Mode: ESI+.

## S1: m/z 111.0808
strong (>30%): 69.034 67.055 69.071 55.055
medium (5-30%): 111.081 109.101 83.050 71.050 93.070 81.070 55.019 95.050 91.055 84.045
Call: Composition C7H11O+; not identified further. Possibly formed in the source. Retention time: 7 s.

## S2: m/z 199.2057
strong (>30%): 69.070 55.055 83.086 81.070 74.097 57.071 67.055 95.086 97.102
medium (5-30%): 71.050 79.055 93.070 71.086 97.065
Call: Likely formula C13H26O ([M+H]+, ion C13H27O+). Retention time: 13 s.

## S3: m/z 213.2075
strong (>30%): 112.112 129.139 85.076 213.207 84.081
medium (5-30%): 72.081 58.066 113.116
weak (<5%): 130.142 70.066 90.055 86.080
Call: Composition C11H25N4+; not identified further. Retention time: 16 s.

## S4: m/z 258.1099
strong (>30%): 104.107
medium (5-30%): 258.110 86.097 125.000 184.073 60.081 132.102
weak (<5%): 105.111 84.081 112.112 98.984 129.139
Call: Unassigned. Retention time: 17 s.

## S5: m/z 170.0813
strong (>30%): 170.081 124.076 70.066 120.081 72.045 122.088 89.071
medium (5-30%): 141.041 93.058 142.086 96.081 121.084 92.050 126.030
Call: Fragments: 124.076 C7H10NO+, 72.045 C3H6NO+, 70.066 C4H8N+. Best ion formula, uncertain: C8H12NO3+. Retention time: 26 s.

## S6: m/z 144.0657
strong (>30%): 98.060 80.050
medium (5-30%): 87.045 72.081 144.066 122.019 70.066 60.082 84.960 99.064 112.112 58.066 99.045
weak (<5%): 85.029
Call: Composition C6H10NO3+; not identified further. Retention time: 28 s.

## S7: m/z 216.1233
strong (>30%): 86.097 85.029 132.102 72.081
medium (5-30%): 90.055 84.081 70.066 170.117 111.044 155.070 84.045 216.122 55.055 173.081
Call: Likely formula C10H17NO4 ([M+H]+, ion C10H18NO4+). Retention time: 31 s.
Possible structures for C10H17NO4 [M+H]+ (probability): 4-methyl-2-(4-oxobutanoylamino)pentanoic acid, CC(C)CC(NC(=O)CCC=O)C(=O)O (0.28); CCC(C)C(NC(=O)CCC=O)C(=O)O (in silico) (0.08); 4-methyl-2-(3-oxobutanoylamino)pentanoic acid, CC(=O)CC(=O)NC(CC(C)C)C(=O)O (0.03); none of these (0.61)

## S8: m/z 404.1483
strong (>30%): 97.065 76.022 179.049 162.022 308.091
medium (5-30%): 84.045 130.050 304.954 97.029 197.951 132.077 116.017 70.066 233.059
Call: Likely formula C16H25N3O7S ([M+H]+, ion C16H26N3O7S+). Likely class: Carboxylic acids and derivatives. Retention time: 41 s.

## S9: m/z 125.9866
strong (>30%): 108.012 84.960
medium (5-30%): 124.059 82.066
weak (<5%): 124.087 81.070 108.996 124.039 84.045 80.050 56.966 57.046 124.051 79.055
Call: Unknown. Retention time: 44 s.

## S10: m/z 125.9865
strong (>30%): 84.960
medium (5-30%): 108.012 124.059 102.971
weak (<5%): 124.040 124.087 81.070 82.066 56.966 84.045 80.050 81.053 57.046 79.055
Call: Not annotated. Retention time: 78 s.

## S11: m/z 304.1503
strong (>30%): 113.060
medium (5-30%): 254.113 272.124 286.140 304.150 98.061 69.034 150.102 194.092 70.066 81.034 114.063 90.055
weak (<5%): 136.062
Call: Assigned ions: 272.124 C11H18N3O5+, 254.113 C11H16N3O4+, 113.060 C6H9O2+. Best formula C12H21N3O6 as [M+H]+; not identified further. Retention time: 116 s.

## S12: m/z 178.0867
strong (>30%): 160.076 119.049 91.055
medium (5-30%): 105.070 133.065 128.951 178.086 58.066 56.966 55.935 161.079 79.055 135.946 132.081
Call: Assigned ions: 160.076 C10H10NO+, 119.049 C8H7O+, 91.055 C7H7+. Likely formula C10H11NO2 ([M+H]+, ion C10H12NO2+). Retention time: 123 s.

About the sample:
Organism: Mus musculus
Mass spectrometer: Q Exactive
Sample metadata: method: C8 column, positive mode, Q Exactive; latitude and longitude as deposited: 35.19 N, 97.44 W; extract: methanol-water (1:1); material: heart slices
Study: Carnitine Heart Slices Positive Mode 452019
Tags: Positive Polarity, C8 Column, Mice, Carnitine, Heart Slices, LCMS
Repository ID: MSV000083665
